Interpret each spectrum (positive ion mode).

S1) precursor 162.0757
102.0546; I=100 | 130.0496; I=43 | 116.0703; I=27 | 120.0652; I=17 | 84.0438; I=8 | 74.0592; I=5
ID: Ion C6H12NO4+, likely [M+H]+ of C6H11NO4; structure open. Likely class: Carboxylic acids and derivatives. (p = 0.99). tR 8.8 min.
Peaks:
m/z 74.0592 C3H8NO+
m/z 84.0438 C4H6NO+
m/z 102.0546 C4H8NO2+
m/z 116.0703 C5H10NO2+
m/z 120.0652 C4H10NO3+
m/z 130.0496 C5H8NO3+

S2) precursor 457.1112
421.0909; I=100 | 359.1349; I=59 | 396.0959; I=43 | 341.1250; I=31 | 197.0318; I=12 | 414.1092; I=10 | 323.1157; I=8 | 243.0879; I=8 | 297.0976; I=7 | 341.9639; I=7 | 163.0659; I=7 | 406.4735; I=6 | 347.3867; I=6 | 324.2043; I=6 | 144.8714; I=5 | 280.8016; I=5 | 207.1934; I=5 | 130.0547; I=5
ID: Level 2: flavin mononucleotide | C17H21N4O9P | [M+H]+ | Cc1cc2nc3c(O)nc(=O)nc-3n(CC(O)C(O)C(O)COP(=O)(O)O)c2cc1C. Class: Nucleosides, nucleotides, and analogues > Flavin nucleotides. tR 9.0 min.
Peaks:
m/z 323.1157 C15H20N2O4P+
m/z 341.1250 C15H22N2O5P+
m/z 359.1349 C17H19N4O5+ from *CC(O)C(O)C(O)Cn1c2nc(=O)nc(O)c-2nc2cc(C)c(C)cc21
m/z 396.0959 C16H19N3O7P+
m/z 421.0909 C17H18N4O7P+

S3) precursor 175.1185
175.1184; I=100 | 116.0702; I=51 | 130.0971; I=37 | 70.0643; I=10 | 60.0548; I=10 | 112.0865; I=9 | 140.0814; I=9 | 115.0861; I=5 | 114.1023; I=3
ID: Putatively Arginine (C6H14N4O2, [M+H]+): NC(N)=NCCCC(N)C(=O)O. tR 24.9 min.
Peaks:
m/z 70.0643 C4H8N+
m/z 112.0865 C5H10N3+
m/z 116.0702 C5H10NO2+ from *CCCC(N)C(=O)O
m/z 130.0971 C5H12N3O+
m/z 175.1184 C6H15N4O2+ precursor

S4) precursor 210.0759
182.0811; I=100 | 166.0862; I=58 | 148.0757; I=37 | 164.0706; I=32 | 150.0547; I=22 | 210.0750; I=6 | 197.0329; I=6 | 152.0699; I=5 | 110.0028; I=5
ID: Ion C10H12NO4+, likely [M+H]+ of C10H11NO4; structure open. (p = 0.92). tR 13.4 min.
Peaks:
m/z 148.0757 C9H10NO+
m/z 150.0547 C8H8NO2+
m/z 152.0699 C8H10NO2+
m/z 164.0706 C9H10NO2+
m/z 166.0862 C9H12NO2+
m/z 182.0811 C9H12NO3+
m/z 210.0750 C10H12NO4+ precursor

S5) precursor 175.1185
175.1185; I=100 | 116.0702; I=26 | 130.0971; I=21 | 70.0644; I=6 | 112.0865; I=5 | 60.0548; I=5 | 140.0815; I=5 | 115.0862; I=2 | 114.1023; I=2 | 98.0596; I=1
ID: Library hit: Arginine; C6H14N4O2; [M+H]+; NC(N)=NCCCC(N)C(=O)O. (Organic acids and derivatives / Carboxylic acids and derivatives). tR 25.2 min.
Peaks:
m/z 70.0644 C4H8N+
m/z 112.0865 C5H10N3+
m/z 116.0702 C5H10NO2+ from *CCCC(N)C(=O)O
m/z 130.0971 C5H12N3O+
m/z 175.1185 C6H15N4O2+ precursor

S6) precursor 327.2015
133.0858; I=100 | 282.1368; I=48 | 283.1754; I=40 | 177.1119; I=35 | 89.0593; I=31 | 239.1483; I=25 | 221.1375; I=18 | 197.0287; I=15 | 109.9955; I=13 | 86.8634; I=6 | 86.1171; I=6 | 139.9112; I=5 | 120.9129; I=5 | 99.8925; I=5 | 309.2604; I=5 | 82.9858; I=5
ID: C14H30O8, seen as [M+H]+; assigned to heptaethylene glycol, OCCOCCOCCOCCOCCOCCOCCO. Likely class: Organooxygen compounds. (p = 0.92). tR 3.9 min.
Peaks:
m/z 89.0593 C4H9O2+ from *CCOCCO
m/z 133.0858 C6H13O3+ from *CCOCCOCCO
m/z 177.1119 C8H17O4+ from *CCOCCOCCOCCO
m/z 221.1375 C10H21O5+ from *CCOCCOCCOCCOCCO
m/z 239.1483 C10H23O6+ from *OCCOCCOCCOCCOCCO
m/z 283.1754 C12H27O7+
Chance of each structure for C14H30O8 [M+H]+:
heptaethylene glycol, OCCOCCOCCOCCOCCOCCOCCO: 0.92
other: 0.08

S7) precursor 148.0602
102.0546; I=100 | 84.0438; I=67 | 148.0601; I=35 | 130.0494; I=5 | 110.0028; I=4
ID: C5H9NO4, seen as [M+H]+; assigned to glutamic acid, NC(CCC(=O)O)C(=O)O. Likely class: Carboxylic acids and derivatives. (p = 0.90). tR 12.3 min.
Peaks:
m/z 84.0438 C4H6NO+
m/z 102.0546 C4H8NO2+
m/z 130.0494 C5H8NO3+
m/z 148.0601 C5H10NO4+ precursor
Chance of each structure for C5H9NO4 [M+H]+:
glutamic acid, NC(CCC(=O)O)C(=O)O: 0.90
other: 0.10

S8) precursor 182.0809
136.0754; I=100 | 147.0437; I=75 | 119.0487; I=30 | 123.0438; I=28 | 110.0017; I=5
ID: C9H11NO3, seen as [M+H]+; assigned to Tyrosine, NC(Cc1ccc(O)cc1)C(=O)O. Likely class: Carboxylic acids and derivatives. (p = 0.93). tR 10.3 min.
Peaks:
m/z 119.0487 C8H7O+
m/z 123.0438 C7H7O2+
m/z 136.0754 C8H10NO+ tyrosine immonium
m/z 147.0437 C9H7O2+
Chance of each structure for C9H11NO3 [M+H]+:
Tyrosine, NC(Cc1ccc(O)cc1)C(=O)O: 0.93
other: 0.07

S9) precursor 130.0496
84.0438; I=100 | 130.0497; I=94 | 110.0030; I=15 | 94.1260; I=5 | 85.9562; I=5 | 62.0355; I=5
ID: Ion C5H8NO3+, likely [M+H]+ of C5H7NO3; structure open. (p = 0.92). tR 12.8 min.
Peaks:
m/z 84.0438 C4H6NO+
m/z 130.0497 C5H8NO3+ precursor
Chance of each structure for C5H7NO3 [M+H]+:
Pyroglutamic acid, O=C1CCC(C(=O)O)N1: 0.27
other: 0.73

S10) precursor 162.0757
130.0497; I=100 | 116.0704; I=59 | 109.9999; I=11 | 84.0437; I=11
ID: Ion C6H12NO4+, likely [M+H]+ of C6H11NO4; structure open. Likely class: Carboxylic acids and derivatives. (p = 0.99). tR 8.4 min.
Peaks:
m/z 84.0437 C4H6NO+
m/z 116.0704 C5H10NO2+
m/z 130.0497 C5H8NO3+
Chance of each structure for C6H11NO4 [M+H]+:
Glutamic acid gamma methyl ester, COC(=O)CCC(N)C(=O)O: 0.32
other: 0.68

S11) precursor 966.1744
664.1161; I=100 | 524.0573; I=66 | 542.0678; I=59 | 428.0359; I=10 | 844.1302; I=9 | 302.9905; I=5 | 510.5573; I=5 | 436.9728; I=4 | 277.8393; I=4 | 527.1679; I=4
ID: No annotation. tR 11.8 min.

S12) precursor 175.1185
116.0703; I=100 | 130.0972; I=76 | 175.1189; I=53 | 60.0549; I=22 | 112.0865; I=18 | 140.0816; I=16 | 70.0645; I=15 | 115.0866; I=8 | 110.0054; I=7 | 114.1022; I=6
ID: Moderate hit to Arginine, NC(N)=NCCCC(N)C(=O)O; C6H14N4O2 as [M+H]+. The formula is firmer than the structure. tR 25.6 min.
Peaks:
m/z 70.0645 C4H8N+
m/z 112.0865 C5H10N3+
m/z 116.0703 C5H10NO2+
m/z 130.0972 C5H12N3O+
m/z 175.1189 C6H15N4O2+ precursor

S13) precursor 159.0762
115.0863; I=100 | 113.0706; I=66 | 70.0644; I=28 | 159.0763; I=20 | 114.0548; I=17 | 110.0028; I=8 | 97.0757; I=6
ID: Ion C6H11N2O3+, likely [M+H]+ of C6H10N2O3; structure open. (p = 0.88). tR 13.2 min.
Peaks:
m/z 70.0644 C4H8N+
m/z 97.0757 C5H9N2+
m/z 113.0706 C5H9N2O+
m/z 114.0548 C5H8NO2+
m/z 115.0863 C5H11N2O+
m/z 159.0763 C6H11N2O3+ precursor
Chance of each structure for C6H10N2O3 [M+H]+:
3-amino-2-oxopiperidine-1-carboxylic acid, NC1CCCN(C(=O)O)C1=O: 0.09
2-oxo-1,3-diazepane-4-carboxylic acid, O=C1NCCCC(C(=O)O)N1: 0.05
other: 0.86

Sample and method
Species: Schizosaccharomyces pombe
Instrument: LTQ Orbitrap Classic (Thermo Scientific)
Material: cell extract
Study: MetaboLights MTBLS316 - GNPS Specific biomarkers for stochastic division patterns and starvation-induced quiescence under limited glucose levels in fission yeast
MassIVE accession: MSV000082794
